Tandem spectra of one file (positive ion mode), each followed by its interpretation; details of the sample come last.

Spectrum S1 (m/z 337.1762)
55.055 = 5 [C4H7+] / 83.086 = 16 [C6H11+] / 84.082 = 8 [C5H10N+] / 86.097 = 9 [C5H12N+] / 94.066 = 11 [C6H8N+] / 95.086 = 9 [C7H11+] / 124.077 = 13 [C7H10NO+] / 126.092 = 24 [C7H12NO+] / 136.076 = 20 [C8H10NO+] / 138.092 = 17 [C8H12NO+] / 148.076 = 48 [C9H10NO+] / 152.071 = 17 [C8H10NO2+] / 154.087 = 8 [C8H12NO2+] / 164.070 = 18 [C9H10NO2+] / 166.086 = 100 [C9H12NO2+] / 168.048 = 8 / 170.082 = 5 [C8H12NO3+] / 176.072 = 5 / 182.081 = 21 [C9H12NO3+] / 194.081 = 34 [C10H12NO3+] / 212.093 = 11 [C10H14NO4+] / 231.150 = 18 [C14H19N2O+] / 247.103 = 5 / 248.103 = 16 / 273.160 = 27 [C16H21N2O2+ (CH2O2 + H2O lost)] / 291.171 = 19 [C16H23N2O3+ (CH2O2 lost)] / 301.157 = 8 [C17H21N2O3+ (2 H2O lost)] / 319.167 = 13 [C17H23N2O4+ (H2O lost)]
Result: Ion C17H25N2O5+, likely [M+H]+ of C17H24N2O5; structure open. (p = 0.83). Elutes at 2.9 min.

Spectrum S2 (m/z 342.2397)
58.066 = 2 / 69.071 = 3 / 70.066 = 86 [C4H8N+] / 72.082 = 10 [C4H10N+] / 84.045 = 2 [C4H6NO+] / 84.082 = 6 [C5H10N+] / 86.097 = 48 [C5H12N+] / 98.061 = 3 [C5H8NO+] / 110.072 = 3 / 115.051 = 2 / 116.071 = 4 [C5H10NO2+] / 120.081 = 3 / 126.092 = 4 / 129.103 = 5 [C6H13N2O+] / 130.087 = 2 / 132.103 = 6 [C6H14NO2+] / 136.076 = 3 / 155.119 = 3 / 164.071 = 2 / 183.113 = 10 / 183.149 = 11 [C10H19N2O+] / 201.124 = 5 / 211.144 = 10 [C11H19N2O2+] / 229.155 = 100 [C11H21N2O3+] / 265.086 = 12 / 297.114 = 8 / 342.240 = 11 [C17H32N3O4+ (precursor)]
Result: Neutral formula C17H31N3O4 ([M+H]+); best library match diprotin A, SMILES C(C)(CC)C(N)C(=O)N1CCCC1C(=O)NC(C(=O)O)C(C)CC. Stereochemistry is not determined. Elutes at 2.5 min.

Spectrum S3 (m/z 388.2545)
69.071 = 3 / 70.066 = 13 / 72.081 = 11 / 84.024 = 2 / 84.045 = 5 / 84.082 = 12 / 86.097 = 24 / 87.045 = 3 / 89.060 = 100 [C4H9O2+] / 110.072 = 4 / 116.071 = 2 / 120.081 = 7 / 129.103 = 8 / 133.086 = 56 [C6H13O3+] / 136.076 = 3 / 143.118 = 2 / 149.861 = 2 / 177.113 = 16 [C8H17O4+] / 180.034 = 2 / 345.272 = 2 / 371.226 = 14
Result: Ion formula C16H38NO9+; adduct and structure open. (p = 0.99). Elutes at 2.4 min.

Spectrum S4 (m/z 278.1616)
69.071 = 1 [C5H9+] / 70.066 = 2 [C4H8N+] / 84.082 = 2 [C5H10N+] / 86.097 = 2 [C5H12N+] / 98.097 = 3 [C6H12N+] / 99.044 = 1 [C5H7O2+] / 107.075 = 1 / 120.081 = 2 [C8H10N+] / 136.077 = 1 [C8H10NO+] / 166.835 = 1 / 176.094 = 1 [C8H10N5+] / 217.145 = 16 [C12H17N4+ (CH3NO2 lost)] / 232.156 = 1 [C12H18N5+ (CH2O2 lost)] / 250.119 = 1 / 260.151 = 14 [C13H18N5O+ (H2O lost)] / 278.161 = 100 [C13H20N5O2+ (precursor)]
Result: Tentative composition C13H20N5O2+. (p = 0.51). Elutes at 2.5 min.
Structure candidates for C13H19N5O2 [M+H]+, most likely first: 31% CCc1nc2ncnn2c(N)c1CCCCCC(=O)O; 69% something else

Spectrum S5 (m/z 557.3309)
56.050 = 7 [C3H6N+] / 70.066 = 100 [C4H8N+] / 72.082 = 26 [C4H10N+] / 74.061 = 36 [C3H8NO+] / 83.061 = 7 [C4H7N2+] / 84.045 = 13 [C4H6NO+] / 84.081 = 10 [C5H10N+] / 86.097 = 27 [C5H12N+] / 102.055 = 8 [C4H8NO2+] / 120.081 = 7 [C8H10N+] / 129.102 = 6 [C6H13N2O+] / 136.075 = 6 [C8H10NO+] / 171.113 = 15 [C8H15N2O2+] / 182.129 = 38 [C9H16N3O+] / 183.114 = 23 [C9H15N2O2+] / 199.108 = 10 [C9H15N2O3+] / 200.140 = 31 [C9H18N3O2+] / 201.123 = 6 / 210.124 = 14 [C10H16N3O2+] / 211.109 = 10 [C10H15N2O3+] / 228.135 = 31 [C10H18N3O3+] / 229.155 = 96 [C11H21N2O3+] / 267.146 = 5 [C12H19N4O3+] / 311.171 = 14 / 312.154 = 13 / 312.189 = 5 [C10H26N5O6+] / 329.182 = 27 [C14H25N4O5+] / 330.202 = 24
Result: Ion C25H45N6O8+, likely [M+H]+ of C25H44N6O8; structure open. (p = 0.98). Elutes at 2.4 min.

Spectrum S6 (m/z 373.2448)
60.028 = 4 / 61.940 = 4 / 70.066 = 5 [C4H8N+] / 72.082 = 37 [C4H10N+] / 76.914 = 4 / 84.045 = 6 [C4H6NO+] / 84.081 = 6 [C5H10N+] / 86.097 = 100 [C5H12N+] / 129.102 = 7 [C6H13N2O+] / 147.077 = 5 [C5H11N2O3+] / 157.133 = 5 [C8H17N2O+] / 161.092 = 27 [C6H13N2O3+] / 185.129 = 8 [C9H17N2O2+] / 185.165 = 89 [C10H21N2O+] / 199.180 = 6 [C11H23N2O+] / 213.159 = 35 [C11H21N2O2+] / 310.117 = 6 / 310.148 = 7
Result: Ion C17H33N4O5+, likely [M+H]+ of C17H32N4O5; structure open. Likely class: Polypeptides. (p = 0.99). Elutes at 1.0 min.
Structure candidates for C17H32N4O5 [M+H]+, most likely first: 15% CCC(C)C(NC(=O)C(N)C(C)C)C(=O)NC(C)C(=O)NC(C)C(=O)O (in silico); 85% something else

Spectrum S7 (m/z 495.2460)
60.045 = 6 [C2H6NO+] / 70.066 = 12 [C4H8N+] / 72.082 = 15 [C4H10N+] / 74.061 = 3 / 84.045 = 7 [C4H6NO+] / 84.081 = 4 / 86.097 = 100 [C5H12N+] / 87.056 = 4 [C3H7N2O+] / 91.919 = 4 / 102.055 = 5 [C4H8NO2+] / 118.086 = 4 [C5H12NO2+] / 120.081 = 27 [C8H10N+] / 126.055 = 7 [C6H8NO2+] / 129.102 = 3 / 136.076 = 8 [C8H10NO+] / 154.050 = 6 [C7H8NO3+] / 166.087 = 12 [C9H12NO2+] / 171.077 = 7 [C7H11N2O3+] / 173.129 = 7 [C8H17N2O2+] / 189.087 = 32 [C7H13N2O4+] / 201.123 = 7 [C9H17N2O3+] / 215.139 = 5 [C10H19N2O3+] / 217.082 = 51 [C8H13N2O5+] / 233.165 = 4 / 245.124 = 3 / 277.119 = 3 / 279.170 = 21 / 330.165 = 5
Result: Ion C23H35N4O8+, likely [M+H]+ of C23H34N4O8; structure open. (p = 0.99). Elutes at 2.8 min.

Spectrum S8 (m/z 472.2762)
69.034 = 20 [C4H5O+] / 70.066 = 25 / 72.082 = 13 / 73.029 = 9 [C3H5O2+] / 83.050 = 12 [C5H7O+] / 84.045 = 6 / 84.081 = 12 / 86.097 = 36 / 87.045 = 56 [C4H7O2+] / 89.060 = 100 [C4H9O2+] / 99.045 = 38 [C5H7O2+] / 110.072 = 9 / 111.045 = 32 [C6H7O2+] / 120.081 = 8 / 125.060 = 11 [C7H9O2+] / 129.055 = 9 [C6H9O3+] / 129.102 = 20 / 131.070 = 7 [C6H11O3+] / 133.086 = 46 [C6H13O3+] / 136.076 = 6 / 151.098 = 7 [C6H15O4+] / 155.071 = 28 [C8H11O3+] / 177.112 = 9 [C8H17O4+] / 199.097 = 6 [C10H15O4+] / 261.133 = 10 / 305.159 = 8 / 310.099 = 6 / 455.247 = 24
Result: Ion formula C20H42NO11+; adduct and structure open. (p = 0.97). Elutes at 2.4 min.

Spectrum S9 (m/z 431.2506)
56.050 = 4 / 70.066 = 27 [C4H8N+] / 72.082 = 24 [C4H10N+] / 74.061 = 4 [C3H8NO+] / 84.045 = 10 [C4H6NO+] / 84.082 = 12 [C5H10N+] / 86.097 = 100 [C5H12N+] / 87.100 = 3 / 88.040 = 4 / 102.056 = 10 [C4H8NO2+] / 120.081 = 9 [C8H10N+] / 129.102 = 14 [C6H13N2O+] / 132.102 = 13 [C6H14NO2+] / 136.076 = 4 [C8H10NO+] / 143.118 = 16 [C7H15N2O+] / 157.135 = 8 [C8H17N2O+] / 159.077 = 7 [C6H11N2O3+] / 171.114 = 9 [C8H15N2O2+] / 183.114 = 5 [C9H15N2O2+] / 185.167 = 4 / 187.072 = 5 [C7H11N2O4+] / 197.129 = 4 / 201.124 = 20 [C9H17N2O3+] / 203.140 = 12 [C9H19N2O3+] / 229.118 = 17 [C10H17N2O4+] / 243.134 = 17 [C11H19N2O4+] / 261.144 = 4 / 300.156 = 9 [C13H22N3O5+]
Result: Ion C19H35N4O7+, likely [M+H]+ of C19H34N4O7; structure open. (p = 0.97). Elutes at 2.4 min.

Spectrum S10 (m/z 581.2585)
51.912 = 5 / 70.066 = 24 [C4H8N+] / 72.081 = 15 [C4H10N+] / 84.045 = 10 [C4H6NO+] / 84.081 = 14 [C5H10N+] / 86.097 = 34 [C5H12N+] / 87.874 = 6 / 110.072 = 7 / 111.029 = 6 / 120.081 = 10 / 127.113 = 6 [C8H15O+] / 129.102 = 9 [C6H13N2O+] / 133.993 = 7 / 136.076 = 14 [C8H10NO+] / 204.064 = 10 / 257.090 = 100 / 347.158 = 91 [C19H21F2N2O2+] / 455.970 = 7 / 484.121 = 7 / 560.156 = 7
Result: Formula only (level 4): C29H31F3N8O2, [M+H]+. Elutes at 2.7 min.

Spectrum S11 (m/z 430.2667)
70.066 = 2 / 72.081 = 26 [C4H10N+] / 84.045 = 3 / 84.082 = 3 / 86.097 = 50 [C5H12N+] / 129.102 = 4 / 136.076 = 3 / 143.118 = 100 [C7H15N2O+] / 157.134 = 2 / 171.113 = 72 [C8H15N2O2+] / 203.139 = 6 [C9H19N2O3+] / 211.181 = 4 / 228.134 = 41 [C10H18N3O3+] / 239.176 = 2 / 242.150 = 3 / 260.160 = 9 [C11H22N3O4+] / 313.224 = 19 [C15H29N4O3+] / 341.218 = 10 [C16H29N4O4+ (C3H7NO2 lost)] / 369.214 = 3 / 412.256 = 2
Result: Ion C19H36N5O6+, likely [M+H]+ of C19H35N5O6; structure open. Likely class: Carboxylic acids and derivatives. (p = 0.94). Elutes at 2.1 min.

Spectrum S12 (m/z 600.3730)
70.066 = 22 [C4H8N+] / 72.082 = 25 [C4H10N+] / 86.097 = 62 [C5H12N+] / 143.118 = 75 [C7H15N2O+] / 169.134 = 5 [C9H17N2O+] / 171.113 = 100 [C8H15N2O2+] / 197.129 = 14 [C10H17N2O2+] / 203.139 = 9 [C9H19N2O3+] / 211.181 = 11 [C12H23N2O+] / 225.160 = 5 [C12H21N2O2+] / 228.135 = 18 [C10H18N3O3+] / 231.098 = 10 [C9H15N2O5+] / 239.176 = 6 [C13H23N2O2+] / 242.150 = 66 [C11H20N3O3+] / 270.181 = 8 [C13H24N3O3+] / 296.197 = 7 [C15H26N3O3+] / 299.173 = 12 [C15H25NO5+•] / 310.213 = 5 [C16H28N3O3+] / 313.223 = 20 [C15H29N4O3+] / 341.220 = 18 [C16H29N4O4+] / 353.218 = 5 [C16H33O8+] / 359.229 = 10 [C16H31N4O5+] / 370.248 = 10 / 398.240 = 9 [C18H32N5O5+] / 412.257 = 9 [C19H34N5O5+] / 466.301 = 5 / 483.332 = 13 / 511.323 = 9
Result: Ion C27H50N7O8+, likely [M+H]+ of C27H49N7O8; structure open. (p = 0.92). Elutes at 2.8 min.

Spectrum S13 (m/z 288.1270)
55.055 = 6 [C4H7+] / 70.066 = 4 [C4H8N+] / 79.055 = 9 [C6H7+] / 84.082 = 3 / 86.006 = 6 [C3H4NS+] / 86.097 = 4 [C5H12N+] / 93.070 = 3 / 97.102 = 4 / 105.070 = 5 [C8H9+] / 107.086 = 21 [C8H11+] / 113.042 = 6 [C6H9S+] / 116.071 = 5 [C5H10NO2+] / 121.102 = 4 [C9H13+] / 124.113 = 5 [C8H14N+] / 127.058 = 3 / 131.017 = 4 [C5H7O2S+] / 132.012 = 52 [C4H6NO2S+] / 139.058 = 9 [C8H11S+] / 146.027 = 3 / 155.089 = 5 [C9H15S+] / 182.100 = 29 [C10H16NS+] / 185.064 = 4 / 196.116 = 6 [C11H18NS+ (C2H4O4 lost)] / 224.110 = 17 [C12H18NOS+ (CH2O2 + H2O lost)] / 228.106 = 98 [C11H18NO2S+ (C2H4O2 lost)] / 242.121 = 58 [C12H20NO2S+ (CH2O2 lost)] / 270.115 = 4 / 288.127 = 100 [C13H22NO4S+ (precursor)]
Result: Ion C13H22NO4S+, likely [M+H]+ of C13H21NO4S; structure open. (p = 0.88). Elutes at 2.8 min.

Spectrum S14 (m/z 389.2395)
54.950 = 5 / 56.050 = 7 [C3H6N+] / 59.897 = 6 / 60.045 = 6 [C2H6NO+] / 70.066 = 31 [C4H8N+] / 72.082 = 85 [C4H10N+] / 74.061 = 8 [C3H8NO+] / 84.045 = 14 [C4H6NO+] / 84.081 = 42 [C5H10N+] / 86.097 = 100 [C5H12N+] / 102.056 = 14 [C4H8NO2+] / 105.136 = 7 / 110.072 = 6 [C5H8N3+] / 120.081 = 10 [C8H10N+] / 129.102 = 40 [C6H13N2O+] / 136.077 = 10 [C8H10NO+] / 141.067 = 10 [C6H9N2O2+] / 143.118 = 7 [C7H15N2O+] / 159.077 = 10 [C6H11N2O3+] / 231.170 = 8 [C11H23N2O3+] / 240.133 = 16 / 258.147 = 8 / 260.199 = 8
Result: Ion C17H33N4O6+, likely [M+H]+ of C17H32N4O6; structure open. (p = 0.93). Elutes at 2.2 min.

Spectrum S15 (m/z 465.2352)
70.066 = 12 [C4H8N+] / 72.082 = 7 [C4H10N+] / 83.086 = 3 / 84.045 = 4 / 84.082 = 5 [C5H10N+] / 86.097 = 100 [C5H12N+] / 88.040 = 3 / 102.056 = 4 / 110.072 = 4 / 115.087 = 2 / 120.081 = 43 [C8H10N+] / 129.103 = 3 / 136.076 = 12 [C8H10NO+] / 141.067 = 5 [C6H9N2O2+] / 143.118 = 17 [C7H15N2O+] / 156.078 = 2 / 159.077 = 4 / 166.086 = 9 [C9H12NO2+] / 169.062 = 3 / 171.114 = 9 [C8H15N2O2+] / 187.072 = 5 [C7H11N2O4+] / 201.124 = 5 [C9H17N2O3+] / 229.120 = 3 / 277.120 = 6 / 279.170 = 11 / 302.151 = 3 / 366.236 = 3 / 461.266 = 2
Result: Ion C22H33N4O7+, likely [M+H]+ of C22H32N4O7; structure open. (p = 0.98). Elutes at 2.8 min.

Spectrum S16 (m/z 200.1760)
60.057 = 5 / 69.071 = 17 [C5H9+] / 72.082 = 3 / 73.066 = 13 [C4H9O+] / 86.097 = 9 [C5H12N+] / 90.092 = 26 [C4H12NO+] / 132.113 = 100 [C5H14N3O+ (C5H8 lost)] / 200.176 = 100 [C10H22N3O+ (precursor)]
Result: Ion C10H22N3O+, likely [M+H]+ of C10H21N3O; structure open. Likely class: Organonitrogen compounds. (p = 0.98). Elutes at 1.9 min.
Structure candidates for C10H21N3O [M+H]+, most likely first: 13% CC(C)=CCNC(=N)NCCCCO (in silico); 3% CC(C)=CCN(CCCCO)C(=N)N (in silico); 84% something else

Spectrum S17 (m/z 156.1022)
55.055 = 2 [C4H7+] / 57.034 = 2 [C3H5O+ (C5H9NO lost)] / 67.055 = 2 [C5H7+ (C3H7NO2 lost)] / 69.071 = 24 [C5H9+ (C3H5NO2 lost)] / 71.050 = 2 [C4H7O+ (C4H7NO lost)] / 72.938 = 2 / 81.071 = 1 [C6H9+ (C2H5NO2 lost)] / 83.086 = 2 [C6H11+ (C2H3NO2 lost)] / 93.071 = 5 [C7H9+ (CH5NO2 lost)] / 93.076 = 1 / 95.086 = 17 [C7H11+ (CH3NO2 lost)] / 96.045 = 2 [C5H6NO+ (C3H8O lost)] / 96.081 = 2 [C6H10N+ (C2H4O2 lost)] / 97.065 = 16 [C6H9O+ (C2H5NO lost)] / 98.097 = 5 [C6H12N+ (C2H2O2 lost)] / 100.076 = 1 [C5H10NO+ (C3H4O lost)] / 109.065 = 1 [C7H9O+ (CH5NO lost)] / 110.061 = 11 [C6H8NO+ (C2H6O lost)] / 110.072 = 8 / 110.097 = 8 [C7H12N+ (CH2O2 lost)] / 111.081 = 5 [C7H11O+ (CH3NO lost)] / 113.964 = 2 / 114.966 = 2 / 126.092 = 12 [C7H12NO+ (CH2O lost)] / 128.107 = 2 [C7H14NO+ (CO lost)] / 138.092 = 14 [C8H12NO+ (H2O lost)] / 139.076 = 8 [C8H11O2+ (NH3 lost)] / 156.102 = 100 [C8H14NO2+ (precursor)]
Result: Ion formula C8H14NO2+; adduct and structure open. (p = 0.99). Elutes at 2.1 min.

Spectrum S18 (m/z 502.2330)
70.029 = 3 / 70.066 = 96 [C4H8N+] / 72.082 = 3 / 75.027 = 2 / 84.082 = 3 / 86.097 = 12 [C5H12N+] / 87.056 = 22 [C3H7N2O+] / 104.053 = 10 [C4H10NS+] / 120.081 = 2 / 139.087 = 4 / 159.059 = 14 [C6H11N2OS+] / 160.043 = 5 [C6H10NO2S+] / 167.082 = 5 [C8H11N2O2+] / 183.150 = 4 [C10H19N2O+] / 229.064 = 3 / 229.155 = 100 [C11H21N2O3+] / 256.075 = 9 / 257.059 = 2 / 274.086 = 7 [C10H16N3O4S+] / 309.145 = 15 [C15H21N2O5+] / 326.117 = 8 [C14H20N3O4S+] / 343.144 = 3 / 345.146 = 7 [C18H21N2O5+] / 371.139 = 4 / 377.171 = 2 / 485.207 = 8 [C21H33N4O7S+ (NH3 lost)]
Result: Ion C21H36N5O7S+, likely [M+H]+ of C21H35N5O7S; structure open. (p = 0.91). Elutes at 2.9 min.

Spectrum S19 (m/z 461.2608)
70.066 = 20 [C4H8N+] / 72.082 = 30 [C4H10N+] / 74.061 = 7 [C3H8NO+] / 84.045 = 10 [C4H6NO+] / 84.082 = 5 [C5H10N+] / 86.097 = 100 [C5H12N+] / 91.919 = 5 / 102.056 = 6 [C4H8NO2+] / 110.072 = 7 [C5H8N3+] / 120.081 = 7 [C8H10N+] / 129.102 = 10 [C6H13N2O+] / 140.071 = 7 [C7H10NO2+] / 147.077 = 5 [C5H11N2O3+] / 168.830 = 5 / 173.129 = 11 [C8H17N2O2+] / 187.107 = 5 [C8H15N2O3+] / 187.143 = 5 / 201.123 = 13 [C9H17N2O3+] / 203.102 = 21 / 215.140 = 11 [C10H19N2O3+] / 229.118 = 6 [C10H17N2O4+] / 231.098 = 33 [C9H15N2O5+] / 231.171 = 14 [C11H23N2O3+] / 233.150 = 5 [C10H21N2O4+] / 261.145 = 8 [C11H21N2O5+] / 274.089 = 5 / 312.155 = 5 [C14H22N3O5+] / 330.167 = 6 [C14H24N3O6+]
Result: Ion C20H37N4O8+, likely [M+H]+ of C20H36N4O8; structure open. (p = 0.90). Elutes at 2.3 min.

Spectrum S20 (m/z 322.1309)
70.066 = 14 [C4H8N+] / 84.081 = 7 [C5H10N+] / 86.097 = 17 [C5H12N+] / 86.898 = 4 / 87.922 = 4 / 98.097 = 18 [C6H12N+] / 104.982 = 4 / 129.103 = 10 [C6H13N2O+] / 138.092 = 13 [C8H12NO+] / 144.102 = 16 [C7H14NO2+] / 152.069 = 4 / 168.065 = 10 / 179.037 = 58 [C9H8ClN2+] / 181.097 = 40 [C9H13N2O2+] / 185.092 = 11 / 222.123 = 5 / 247.100 = 17 [C14H16ClN2+ (C2H5NO2 lost)] / 253.815 = 4 / 276.133 = 15 / 322.133 = 100 [C16H21ClN3O2+ (precursor)]
Result: Ion C16H21ClN3O2+, likely [M+H]+ of C16H20ClN3O2; structure open. (p = 0.94). Elutes at 2.0 min.
Structure candidates for C16H20ClN3O2 [M+H]+, most likely first: 23% CC(CCCNC(=O)CO)Nc1ccnc2cc(Cl)ccc12; 7% CC(CCCNCC(=O)O)Nc1ccnc2cc(Cl)ccc12 (in silico); 70% something else

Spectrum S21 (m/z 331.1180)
121.065 = 3 / 123.044 = 16 [C7H7O2+] / 149.060 = 100 [C9H9O2+] / 161.060 = 5 [C10H9O2+] / 165.055 = 10 [C9H9O3+] / 277.086 = 2 / 280.073 = 3 / 295.097 = 13 [C18H15O4+ (2 H2O lost)] / 313.108 = 15 [C18H17O5+ (H2O lost)] / 331.118 = 3 [C18H19O6+ (precursor)]
Result: Ion C18H19O6+, likely [M+H]+ of C18H18O6; structure open. (p = 0.99). Elutes at 2.7 min.
Structure candidates for C18H18O6 [M+H]+, most likely first: 13% 3,4-bis[(3,4-dihydroxyphenyl)methyl]oxolan-2-one, O=C1OCC(Cc2ccc(O)c(O)c2)C1Cc1ccc(O)c(O)c1; 6% O=C1OCC(Cc2cc(O)cc(O)c2)C1Cc1cc(O)cc(O)c1 (in silico); 81% something else

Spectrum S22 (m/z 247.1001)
69.070 = 3 [C5H9+] / 70.066 = 8 [C4H8N+] / 72.081 = 3 [C4H10N+] / 72.982 = 2 / 74.061 = 6 / 84.045 = 3 / 84.081 = 5 [C5H10N+] / 86.092 = 2 / 86.097 = 17 [C5H12N+] / 120.081 = 4 [C8H10N+] / 124.087 = 5 / 146.118 = 14 / 179.038 = 26 [C9H8ClN2+ (C5H8 lost)] / 187.144 = 4 / 191.037 = 3 [C10H8ClN2+ (C4H8 lost)] / 193.794 = 2 / 205.053 = 5 [C11H10ClN2+ (C3H6 lost)] / 247.100 = 100 [C14H16ClN2+ (precursor)]
Result: Ion C14H16ClN2+, likely [M+H]+ of C14H15ClN2; structure open. (p = 0.94). Elutes at 2.1 min.
Structure candidates for C14H15ClN2 [M+H]+, most likely first: 25% 7-chloro-N-pent-4-en-2-ylquinolin-4-amine, C=CCC(C)Nc1ccnc2cc(Cl)ccc12; 75% something else

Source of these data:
Species: Homo sapiens
Mass spectrometer: Q Exactive
Sample metadata: treatment: anti-inflammatory diet; time: visit T2; extract: methanol-water (1:1); method: C18 reverse phase, ESI positive, Q Exactive; clinical group: rheumatoid arthritis; material: feces
Study: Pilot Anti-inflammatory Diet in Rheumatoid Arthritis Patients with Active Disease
Keywords: rheumatoid arthritis, diet
